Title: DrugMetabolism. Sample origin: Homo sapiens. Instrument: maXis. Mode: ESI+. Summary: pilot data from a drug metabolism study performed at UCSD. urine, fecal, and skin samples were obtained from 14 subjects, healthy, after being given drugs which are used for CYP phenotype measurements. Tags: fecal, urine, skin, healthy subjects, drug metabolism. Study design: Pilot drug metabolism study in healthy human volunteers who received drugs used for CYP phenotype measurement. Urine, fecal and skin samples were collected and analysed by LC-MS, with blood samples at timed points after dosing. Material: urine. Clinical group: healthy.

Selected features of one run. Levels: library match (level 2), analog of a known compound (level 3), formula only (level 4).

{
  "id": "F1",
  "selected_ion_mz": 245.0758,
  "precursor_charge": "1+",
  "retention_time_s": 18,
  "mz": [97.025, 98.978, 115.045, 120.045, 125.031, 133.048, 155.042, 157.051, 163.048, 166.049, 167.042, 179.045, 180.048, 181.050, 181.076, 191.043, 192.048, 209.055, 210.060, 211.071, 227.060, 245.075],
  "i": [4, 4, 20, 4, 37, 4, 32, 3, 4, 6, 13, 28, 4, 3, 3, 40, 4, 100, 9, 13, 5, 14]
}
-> [M+H]+ of C9H12N2O6. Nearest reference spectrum Pseudouridine, OCC1OC(c2cnc(O)nc2O)C(O)C1O; the fit is partial, so an isomer is as likely.
Annotated peaks: 166.049: C8H8NO3+ (CH5NO3 lost) | 179.045: C8H7N2O3+ (CH6O3 lost) | 191.043: C9H7N2O3+ (3 H2O lost) | 209.055: C9H9N2O4+ (2 H2O lost) | 245.075: C9H13N2O6+ precursor

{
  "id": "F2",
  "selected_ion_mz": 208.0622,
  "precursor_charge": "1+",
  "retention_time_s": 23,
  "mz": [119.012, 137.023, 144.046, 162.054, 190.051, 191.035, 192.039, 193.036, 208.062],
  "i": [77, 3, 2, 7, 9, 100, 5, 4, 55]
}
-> Composition C7H14NO4S+; not identified further. Likely class: Carboxylic acids and derivatives. (p = 0.92).
Annotated peaks: 190.051: C7H12NO3S+ (H2O lost) | 191.035: C7H11O4S+ (NH3 lost) | 208.062: C7H14NO4S+ precursor

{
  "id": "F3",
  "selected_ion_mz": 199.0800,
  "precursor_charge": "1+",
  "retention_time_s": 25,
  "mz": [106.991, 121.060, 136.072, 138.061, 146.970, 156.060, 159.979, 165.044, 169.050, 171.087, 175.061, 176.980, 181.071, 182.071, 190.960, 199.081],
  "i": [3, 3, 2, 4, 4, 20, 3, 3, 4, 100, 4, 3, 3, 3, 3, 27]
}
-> Likely formula C7H10N4O3 ([M+H]+, ion C7H11N4O3+). (p = 0.95).
Annotated peaks: 171.087: C6H11N4O2+ (CO lost) | 199.081: C7H11N4O3+ precursor

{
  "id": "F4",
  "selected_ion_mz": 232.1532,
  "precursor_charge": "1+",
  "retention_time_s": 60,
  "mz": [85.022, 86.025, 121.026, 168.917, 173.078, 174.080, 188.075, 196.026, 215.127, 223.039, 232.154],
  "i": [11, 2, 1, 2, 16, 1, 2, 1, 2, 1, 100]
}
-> Composition C11H22NO4+; not identified further. (p = 1.00).
Annotated peaks: 173.078: C8H13O4+ (C3H9N lost) | 215.127: C11H19O4+ (NH3 lost) | 232.154: C11H22NO4+ precursor

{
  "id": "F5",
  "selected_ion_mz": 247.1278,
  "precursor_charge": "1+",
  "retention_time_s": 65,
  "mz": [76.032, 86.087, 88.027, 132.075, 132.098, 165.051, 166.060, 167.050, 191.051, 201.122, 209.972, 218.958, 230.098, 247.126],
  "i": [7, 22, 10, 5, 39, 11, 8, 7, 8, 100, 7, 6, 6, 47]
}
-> Likely formula C10H18N2O5 ([M+H]+, ion C10H19N2O5+). (p = 0.94).
Chance of each structure for C10H18N2O5 [M+H]+: Asp-Ile, CCC(C)C(NC(=O)C(N)CC(=O)O)C(=O)O 0.07 | aspartylleucine, CC(C)CC(NC(=O)C(N)CC(=O)O)C(=O)O 0.04 | none of these 0.89
Annotated peaks: 165.051: C4H9N2O5+ (C6H10 lost) | 201.122: C9H17N2O3+ (CH2O2 lost) | 247.126: C10H19N2O5+ precursor

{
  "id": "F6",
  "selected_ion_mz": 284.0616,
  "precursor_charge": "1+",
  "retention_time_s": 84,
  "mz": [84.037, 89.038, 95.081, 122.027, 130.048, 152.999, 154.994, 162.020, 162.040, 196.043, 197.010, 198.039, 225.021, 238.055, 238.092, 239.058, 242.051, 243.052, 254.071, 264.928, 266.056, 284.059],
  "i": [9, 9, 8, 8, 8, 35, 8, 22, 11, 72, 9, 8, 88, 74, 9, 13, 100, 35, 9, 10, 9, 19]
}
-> Likely formula C9H17NO5S2 ([M+H]+, ion C9H18NO5S2+). (p = 0.96).
Chance of each structure for C9H17NO5S2 [M+H]+: 2-acetamido-3-(2-ethylsulfonylethylsulfanyl)propanoic acid, CCS(=O)(=O)CCSCC(NC(C)=O)C(=O)O 0.51 | CC(=O)NC(CSCCCS(C)(=O)=O)C(=O)O (in silico) 0.03 | none of these 0.46
Annotated peaks: 89.038: C7H5+ | 122.027: C3H8NO2S+ | 130.048: C5H8NO3+ | 152.999: C7H5O2S+ | 162.020: C5H8NO3S+ | 238.055: C8H16NO3S2+ (CH2O2 lost) | 242.051: C7H16NO4S2+ (C2H2O lost) | 284.059: C9H18NO5S2+ precursor

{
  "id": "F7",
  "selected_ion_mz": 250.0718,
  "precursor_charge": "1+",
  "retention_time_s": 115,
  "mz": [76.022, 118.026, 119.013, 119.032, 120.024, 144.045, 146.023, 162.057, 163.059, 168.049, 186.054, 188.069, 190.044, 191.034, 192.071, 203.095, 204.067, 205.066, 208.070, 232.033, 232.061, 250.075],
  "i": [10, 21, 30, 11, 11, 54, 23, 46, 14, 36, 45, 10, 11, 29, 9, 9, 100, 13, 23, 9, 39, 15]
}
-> Likely formula C9H15NO5S ([M+H]+, ion C9H16NO5S+). (p = 0.92).
Chance of each structure for C9H15NO5S [M+H]+: CC(=O)NC(CSCC(C)C(=O)O)C(=O)O 0.32 | CC(=O)NC(CSCCCC(=O)O)C(=O)O (in silico) 0.07 | 3-[(2R)-2-acetamido-2-carboxyethyl]sulfanylbutanoic acid, CC(=O)NC(CSC(C)CC(=O)O)C(=O)O 0.03 | none of these 0.58
Annotated peaks: 76.022: C2H6NS+ | 119.032: C4H7O4+ | 144.045: C9H6NO+ | 162.057: C6H12NO2S+ (C3H4O3 lost) | 204.067: C8H14NO3S+ (CH2O2 lost) | 232.061: C9H14NO4S+ (H2O lost) | 250.075: C9H16NO5S+ precursor

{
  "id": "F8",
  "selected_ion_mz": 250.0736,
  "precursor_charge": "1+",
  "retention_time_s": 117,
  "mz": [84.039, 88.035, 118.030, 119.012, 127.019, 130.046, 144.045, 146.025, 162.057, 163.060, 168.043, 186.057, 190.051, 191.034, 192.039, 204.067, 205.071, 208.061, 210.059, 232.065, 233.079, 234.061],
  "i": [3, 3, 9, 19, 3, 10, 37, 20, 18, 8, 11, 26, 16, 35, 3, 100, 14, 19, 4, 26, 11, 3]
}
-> Likely formula C9H15NO5S ([M+H]+, ion C9H16NO5S+). (p = 0.97).
Chance of each structure for C9H15NO5S [M+H]+: CC(=O)NC(CSCC(C)C(=O)O)C(=O)O 0.32 | CC(=O)NC(CSCCCC(=O)O)C(=O)O (in silico) 0.07 | 3-[(2R)-2-acetamido-2-carboxyethyl]sulfanylbutanoic acid, CC(=O)NC(CSC(C)CC(=O)O)C(=O)O 0.03 | none of these 0.58
Annotated peaks: 118.030: C4H8NOS+ | 144.045: C9H6NO+ | 146.025: C5H8NO2S+ | 162.057: C6H12NO2S+ (C3H4O3 lost) | 186.057: C8H12NO2S+ (CH2O2 + H2O lost) | 190.051: C7H12NO3S+ (C2H4O2 lost) | 204.067: C8H14NO3S+ (CH2O2 lost) | 208.061: C7H14NO4S+ (C2H2O lost) | 232.065: C9H14NO4S+ (H2O lost)

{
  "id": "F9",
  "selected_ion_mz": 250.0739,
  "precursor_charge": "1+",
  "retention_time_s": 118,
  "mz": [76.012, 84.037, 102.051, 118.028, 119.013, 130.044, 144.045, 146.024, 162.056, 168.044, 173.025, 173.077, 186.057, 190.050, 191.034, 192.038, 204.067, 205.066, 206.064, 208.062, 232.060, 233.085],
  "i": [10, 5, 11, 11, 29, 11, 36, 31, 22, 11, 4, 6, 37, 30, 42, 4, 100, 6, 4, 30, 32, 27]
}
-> Likely formula C9H15NO5S ([M+H]+, ion C9H16NO5S+). (p = 0.97).
Chance of each structure for C9H15NO5S [M+H]+: CC(=O)NC(CSCC(C)C(=O)O)C(=O)O 0.32 | CC(=O)NC(CSCCCC(=O)O)C(=O)O (in silico) 0.07 | 3-[(2R)-2-acetamido-2-carboxyethyl]sulfanylbutanoic acid, CC(=O)NC(CSC(C)CC(=O)O)C(=O)O 0.03 | none of these 0.58
Annotated peaks: 118.028: C7H4NO+ | 144.045: C9H6NO+ | 162.056: C9H8NO2+ (H8O3S lost) | 173.025: C7H9O3S+ (C2H7NO2 lost) | 186.057: C8H12NO2S+ (CH2O2 + H2O lost) | 204.067: C8H14NO3S+ (CH2O2 lost) | 208.062: C7H14NO4S+ (C2H2O lost) | 232.060: C9H14NO4S+ (H2O lost)

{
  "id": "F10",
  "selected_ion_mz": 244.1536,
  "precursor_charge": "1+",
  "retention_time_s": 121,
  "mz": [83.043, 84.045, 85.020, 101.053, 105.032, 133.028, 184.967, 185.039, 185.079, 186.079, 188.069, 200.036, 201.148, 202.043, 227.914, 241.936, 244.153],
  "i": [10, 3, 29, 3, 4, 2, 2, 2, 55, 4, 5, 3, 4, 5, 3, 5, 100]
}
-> Composition C12H22NO4+; not identified further. Likely class: Fatty Acyls. (p = 1.00).
Annotated peaks: 105.032: C7H5O+ | 133.028: C8H5O2+ | 185.079: C9H13O4+ (C3H9N lost) | 201.148: C11H21O3+ (HNCO lost) | 244.153: C12H22NO4+ precursor

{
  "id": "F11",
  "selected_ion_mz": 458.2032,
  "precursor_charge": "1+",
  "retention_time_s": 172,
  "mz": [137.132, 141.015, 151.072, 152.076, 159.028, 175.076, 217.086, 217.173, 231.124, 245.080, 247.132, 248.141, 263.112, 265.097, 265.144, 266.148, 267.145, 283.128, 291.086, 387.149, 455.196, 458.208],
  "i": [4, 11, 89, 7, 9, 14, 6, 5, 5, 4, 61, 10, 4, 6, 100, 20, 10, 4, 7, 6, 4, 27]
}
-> Likely formula C21H28O10 ([M+NH4]+, ion C21H32NO10+). (p = 0.94).
Chance of each structure for C21H28O10 [M+NH4]+: gamma-CEHC glucuronide, Cc1c(OC2OC(C(=O)O)C(O)C(O)C2O)cc2c(c1C)OC(C)(CCC(=O)O)CC2 0.45 | none of these 0.55
Annotated peaks: 159.028: C6H7O5+ | 175.076: C11H11O2+ | 217.086: C13H13O3+ | 247.132: C15H19O3+ | 248.141: C18H18N+ | 265.144: C15H21O4+

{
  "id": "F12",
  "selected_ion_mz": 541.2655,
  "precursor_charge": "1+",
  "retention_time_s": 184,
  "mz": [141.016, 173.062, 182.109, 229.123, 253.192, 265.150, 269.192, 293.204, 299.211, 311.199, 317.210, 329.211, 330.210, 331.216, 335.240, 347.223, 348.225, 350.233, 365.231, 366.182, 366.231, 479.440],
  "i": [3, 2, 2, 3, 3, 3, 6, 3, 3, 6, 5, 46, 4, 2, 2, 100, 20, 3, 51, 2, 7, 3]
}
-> Likely formula C27H40O11 ([M+H]+, ion C27H41O11+). (p = 0.95).
Chance of each structure for C27H40O11 [M+H]+: CC12CCC(OC3OC(C(=O)O)C(O)C(O)C3O)CC1CCC1C2C(=O)CC2(C)C1CCC2(O)C(=O)CO 0.39 | CC12CCC(O)CC1CCC1C2C(=O)CC2(C)C1CCC2(O)C(=O)COC1OC(C(=O)O)C(O)C(O)C1O 0.25 | none of these 0.36
Annotated peaks: 311.199: C21H27O2+ | 317.210: C20H29O3+ | 329.211: C21H29O3+ | 347.223: C21H31O4+ | 365.231: C21H33O5+

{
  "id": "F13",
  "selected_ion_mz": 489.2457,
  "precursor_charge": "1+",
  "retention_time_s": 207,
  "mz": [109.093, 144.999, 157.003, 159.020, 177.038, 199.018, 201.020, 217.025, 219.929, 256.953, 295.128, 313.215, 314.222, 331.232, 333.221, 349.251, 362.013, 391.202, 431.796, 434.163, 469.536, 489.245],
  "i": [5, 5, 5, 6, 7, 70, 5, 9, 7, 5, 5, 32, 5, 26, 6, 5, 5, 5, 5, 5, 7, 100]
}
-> Composition C25H38NaO8+; not identified further. (p = 0.92).
Chance of each structure for C25H38O8 [M+Na]+: Androsterone glucuronide, CC12CCC3C(CCC4CC(OC5OC(C(=O)O)C(O)C(O)C5O)CCC43C)C1CCC2=O 0.35 | CC12CCC3C(CCC4CC(OC(=O)C5OC(O)C(O)C(O)C5O)CCC43C)C1CCC2=O 0.06 | none of these 0.59
Annotated peaks: 295.128: C17H20NaO3+ | 349.251: C23H34NaO+ | 489.245: C25H38NaO8+ precursor

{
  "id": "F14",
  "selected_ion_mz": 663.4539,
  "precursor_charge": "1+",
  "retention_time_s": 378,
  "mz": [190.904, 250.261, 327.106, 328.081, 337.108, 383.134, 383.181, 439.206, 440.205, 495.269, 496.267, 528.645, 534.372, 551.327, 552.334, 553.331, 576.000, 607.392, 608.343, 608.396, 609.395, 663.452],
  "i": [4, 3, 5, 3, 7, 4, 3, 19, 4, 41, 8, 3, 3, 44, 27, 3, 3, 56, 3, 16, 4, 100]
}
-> C42H63O4P, [M+H]+: Tris(2,4-di-tert-butylphenyl)phosphate or an isomer (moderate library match). CC(C)(C)c1ccc(OP(=O)(Oc2ccc(C(C)(C)C)cc2C(C)(C)C)Oc2ccc(C(C)(C)C)cc2C(C)(C)C)c(C(C)(C)C)c1.
Annotated peaks: 439.206: C26H32O4P+ | 495.269: C30H40O4P+ | 551.327: C34H48O4P+ | 607.392: C38H56O4P+ (C4H8 lost) | 663.452: C42H64O4P+ precursor

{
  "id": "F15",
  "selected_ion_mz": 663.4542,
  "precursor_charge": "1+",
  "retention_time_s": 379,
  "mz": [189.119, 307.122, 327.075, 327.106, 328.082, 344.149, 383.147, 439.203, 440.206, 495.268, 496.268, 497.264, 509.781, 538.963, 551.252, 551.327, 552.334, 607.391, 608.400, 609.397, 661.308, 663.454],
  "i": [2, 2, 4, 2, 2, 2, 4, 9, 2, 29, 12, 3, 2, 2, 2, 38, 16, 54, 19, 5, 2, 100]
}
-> Putatively Tris(2,4-di-tert-butylphenyl)phosphate (C42H63O4P, [M+H]+): c1(C(C)(C)C)ccc(OP(=O)(Oc2ccc(C(C)(C)C)cc2C(C)(C)C)Oc2ccc(C(C)(C)C)cc2C(C)(C)C)c(C(C)(C)C)c1.
Annotated peaks: 327.075: C18H16O4P+ | 439.203: C26H32O4P+ | 495.268: C30H40O4P+ | 551.327: C34H48O4P+ | 607.391: C38H56O4P+ (C4H8 lost) | 663.454: C42H64O4P+ precursor
